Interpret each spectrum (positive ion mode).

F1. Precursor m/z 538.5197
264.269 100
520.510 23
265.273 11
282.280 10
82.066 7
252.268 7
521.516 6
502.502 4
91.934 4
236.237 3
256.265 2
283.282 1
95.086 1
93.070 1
[M+H]+ of Cer 18:1;O2/16:0, C34H67NO3 (rule-based lipid annotation). Double-bond positions are not determined. It comes off at 13.1 min.
Peak assignments: 82.066: C5H8N+; 252.268: C17H34N+; 264.269: C18H34N+; 282.280: C18H36NO+; 502.502: C34H64NO+ (2 H2O lost); 520.510: C34H66NO2+ (H2O lost)

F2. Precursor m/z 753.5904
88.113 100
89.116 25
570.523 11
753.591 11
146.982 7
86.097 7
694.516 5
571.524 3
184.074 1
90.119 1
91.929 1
[M+Na]+ of SM 36:1;O2, C41H83N2O6P. It comes off at 13.1 min.
Peak assignments: 86.097: C5H12N+; 88.113: C5H14N+; 694.516: C38H74NNaO6P+ (C3H9N lost); 753.591: C41H83N2NaO6P+ precursor

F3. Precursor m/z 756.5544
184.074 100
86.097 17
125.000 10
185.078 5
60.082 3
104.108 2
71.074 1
Lipid: PC 34:3 (C42H78NO8P, [M+H]+). It comes off at 13.1 min.
Peak assignments: 86.097: C5H12N+; 125.000: C2H6O4P+; 184.074: C5H15NO4P+

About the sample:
Source: Homo sapiens
Mass spectrometer: Q-Exactive
Preparation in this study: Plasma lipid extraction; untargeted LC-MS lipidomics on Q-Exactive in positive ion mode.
Clinical group: normal control
Method: positive mode LC-MS, Q-Exactive
Material: plasma
Data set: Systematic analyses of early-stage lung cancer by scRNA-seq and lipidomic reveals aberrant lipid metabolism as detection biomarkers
